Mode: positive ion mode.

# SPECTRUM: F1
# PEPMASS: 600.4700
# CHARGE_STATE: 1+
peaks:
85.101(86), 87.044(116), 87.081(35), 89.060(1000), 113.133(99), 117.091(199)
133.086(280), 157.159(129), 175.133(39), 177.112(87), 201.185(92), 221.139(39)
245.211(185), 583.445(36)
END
Tentative: Polidocanol (C30H62O10, [M+NH4]+), CCCCCCCCCCCCOCCOCCOCCOCCOCCOCCOCCOCCOCCO, or a close isomer. Chain, branch and double-bond positions are not determined. Class: Organooxygen compounds. RT = 6.2 min.
Assigned peaks: 221.139: C10H21O5+ | 177.112: C8H17O4+ | 133.086: C6H13O3+ | 117.091: C6H13O2+ | 113.133: C8H17+ | 89.060: C4H9O2+ | 87.044: C4H7O2+ | 85.101: C6H13+

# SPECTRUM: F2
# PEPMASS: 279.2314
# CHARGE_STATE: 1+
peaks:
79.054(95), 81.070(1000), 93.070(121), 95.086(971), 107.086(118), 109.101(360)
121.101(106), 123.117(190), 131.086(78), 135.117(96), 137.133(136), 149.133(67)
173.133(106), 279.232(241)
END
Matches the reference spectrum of FA 18:3: C18H30O2, ion [M+H]+. RT = 5.9 min.
Assigned peaks: 279.232: precursor | 149.133: C11H17+ | 137.133: C10H17+ | 135.117: C10H15+ | 131.086: C10H11+ | 123.117: C9H15+ | 121.101: C9H13+ | 109.101: C8H13+ | 107.086: C8H11+ | 95.086: C7H11+ | 93.070: C7H9+ | 81.070: C6H9+ | 79.054: C6H7+

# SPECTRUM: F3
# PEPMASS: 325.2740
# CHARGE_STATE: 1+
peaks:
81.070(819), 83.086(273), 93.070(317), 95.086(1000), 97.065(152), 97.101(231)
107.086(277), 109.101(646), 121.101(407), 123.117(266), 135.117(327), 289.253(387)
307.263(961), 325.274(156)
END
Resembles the [M+H]+ spectrum of FA 20:2 (m/z 309.2788); the precursor differs by +O. Ion C20H37O3+, neutral C20H36O3. Likely change: an extra oxygen (hydroxylated or oxidized form). The link is tentative. RT = 5.8 min.
Assigned peaks: 325.274: precursor | 307.263: C20H35O2+ | 289.253: C20H33O+ | 135.117: C10H15+ | 123.117: C9H15+ | 121.101: C9H13+ | 109.101: C8H13+ | 107.086: C8H11+ | 97.101: C7H13+ | 97.065: C6H9O+ | 95.086: C7H11+ | 93.070: C7H9+ | 83.086: C6H11+ | 81.070: C6H9+

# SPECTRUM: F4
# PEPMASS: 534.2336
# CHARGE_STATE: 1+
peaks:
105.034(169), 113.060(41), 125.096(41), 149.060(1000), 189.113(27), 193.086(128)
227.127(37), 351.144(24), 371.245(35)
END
Likely formula C27H32O10 ([M+NH4]+, ion C27H36NO10+). RT = 5.8 min.
Structure candidates for C27H32O10 [M+NH4]+, most likely first: O=C(CCCC(=O)OCCOCCOC(=O)c1ccccc1)OCCOCCOC(=O)c1ccccc1 (in silico) 0.17 | CC(CC(=O)OCCOCCOC(=O)c1ccccc1)C(=O)OCCOCCOC(=O)c1ccccc1 (in silico) 0.03 | not listed 0.80
Assigned peaks: 193.086: C11H13O3+ | 149.060: C9H9O2+ | 125.096: C8H13O+ | 113.060: C6H9O2+ | 105.034: C7H5O+

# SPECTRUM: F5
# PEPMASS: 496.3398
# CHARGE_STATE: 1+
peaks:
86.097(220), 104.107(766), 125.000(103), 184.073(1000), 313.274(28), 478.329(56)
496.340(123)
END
[M+H]+ of LPC 16:0, C24H50NO7P (rule-based lipid annotation). RT = 5.8 min.
Assigned peaks: 496.340: precursor | 478.329: C24H49NO6P+ | 184.073: C5H15NO4P+ | 125.000: C2H6O4P+ | 104.107: C5H14NO+ | 86.097: C5H12N+

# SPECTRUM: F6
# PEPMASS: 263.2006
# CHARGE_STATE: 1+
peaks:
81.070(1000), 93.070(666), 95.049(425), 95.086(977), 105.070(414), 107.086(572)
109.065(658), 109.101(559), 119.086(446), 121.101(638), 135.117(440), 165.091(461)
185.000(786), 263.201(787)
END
The ion is C17H27O2+. RT = 5.8 min.
Assigned peaks: 263.201: precursor | 165.091: C10H13O2+ | 135.117: C10H15+ | 121.101: C9H13+ | 119.086: C9H11+ | 109.101: C8H13+ | 109.065: C7H9O+ | 107.086: C8H11+ | 105.070: C8H9+ | 95.086: C7H11+ | 95.049: C6H7O+ | 93.070: C7H9+ | 81.070: C6H9+

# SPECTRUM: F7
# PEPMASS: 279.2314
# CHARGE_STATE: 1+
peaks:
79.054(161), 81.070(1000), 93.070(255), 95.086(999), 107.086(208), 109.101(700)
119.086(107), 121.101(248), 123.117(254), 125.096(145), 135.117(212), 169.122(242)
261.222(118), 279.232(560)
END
The ion is C18H31O2+. Class: Fatty Acyls. RT = 6.3 min.
Assigned peaks: 279.232: precursor | 261.222: C18H29O+ | 169.122: C10H17O2+ | 135.117: C10H15+ | 125.096: C8H13O+ | 123.117: C9H15+ | 121.101: C9H13+ | 119.086: C9H11+ | 109.101: C8H13+ | 107.086: C8H11+ | 95.086: C7H11+ | 93.070: C7H9+ | 81.070: C6H9+ | 79.054: C6H7+

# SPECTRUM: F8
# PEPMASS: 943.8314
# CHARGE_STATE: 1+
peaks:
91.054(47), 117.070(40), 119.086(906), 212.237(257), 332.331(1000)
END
Unassigned. RT = 5.9 min

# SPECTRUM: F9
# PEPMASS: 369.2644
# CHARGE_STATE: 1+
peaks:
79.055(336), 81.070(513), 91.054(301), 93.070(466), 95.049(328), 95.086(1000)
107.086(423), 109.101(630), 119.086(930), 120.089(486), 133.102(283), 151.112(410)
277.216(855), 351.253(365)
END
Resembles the [M+H]+ spectrum of MG 18:2 (m/z 355.2843); the precursor differs by +O -H2. That gives C21H36O5 ([M+H]+). The scaffold is a hypothesis. RT = 5.8 min.
Assigned peaks: 351.253: C21H35O4+ | 277.216: C18H29O2+ | 151.112: C10H15O+ | 133.102: C10H13+ | 119.086: C9H11+ | 109.101: C8H13+ | 107.086: C8H11+ | 95.086: C7H11+ | 95.049: C6H7O+ | 93.070: C7H9+ | 91.054: C7H7+ | 81.070: C6H9+ | 79.055: C6H7+

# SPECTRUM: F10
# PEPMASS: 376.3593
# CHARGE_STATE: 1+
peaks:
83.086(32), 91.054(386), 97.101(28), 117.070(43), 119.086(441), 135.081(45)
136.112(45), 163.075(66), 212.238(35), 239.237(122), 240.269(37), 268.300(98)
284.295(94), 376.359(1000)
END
The ion is C25H46NO+. Class: Benzene and substituted derivatives. RT = 5.8 min.
Assigned peaks: 376.359: precursor | 284.295: C18H38NO+ | 268.300: C18H38N+ | 240.269: C16H34N+ | 239.237: C16H31O+ | 212.238: C14H30N+ | 136.112: C9H14N+ | 135.081: C9H11O+ | 119.086: C9H11+ | 117.070: C9H9+ | 97.101: C7H13+ | 91.054: C7H7+ | 83.086: C6H11+

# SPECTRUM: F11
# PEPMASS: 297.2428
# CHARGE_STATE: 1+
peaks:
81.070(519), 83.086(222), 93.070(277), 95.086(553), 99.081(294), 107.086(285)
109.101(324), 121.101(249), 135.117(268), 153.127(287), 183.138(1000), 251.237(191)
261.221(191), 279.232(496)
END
The ion is C18H33O3+. RT = 6.4 min.
Assigned peaks: 279.232: C18H31O2+ | 261.221: C18H29O+ | 251.237: C17H31O+ | 183.138: C11H19O2+ | 153.127: C10H17O+ | 135.117: C10H15+ | 121.101: C9H13+ | 109.101: C8H13+ | 107.086: C8H11+ | 99.081: C6H11O+ | 95.086: C7H11+ | 93.070: C7H9+ | 83.086: C6H11+ | 81.070: C6H9+

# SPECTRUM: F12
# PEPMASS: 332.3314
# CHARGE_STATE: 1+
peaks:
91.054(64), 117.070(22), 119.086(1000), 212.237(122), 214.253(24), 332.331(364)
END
The ion is C23H42N+. Class: Benzene and substituted derivatives. RT = 5.9 min.
Assigned peaks: 332.331: precursor | 212.237: C14H30N+ | 119.086: C9H11+ | 91.054: C7H7+

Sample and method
Species named by the depositors: Homo sapiens
MS platform: Q Exactive
Study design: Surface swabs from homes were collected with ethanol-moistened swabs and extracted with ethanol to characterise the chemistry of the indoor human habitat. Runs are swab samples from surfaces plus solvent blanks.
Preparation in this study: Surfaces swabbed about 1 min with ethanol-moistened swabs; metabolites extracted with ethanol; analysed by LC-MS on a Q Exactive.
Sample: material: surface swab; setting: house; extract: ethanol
Data set: Homechem LCMS data
Repository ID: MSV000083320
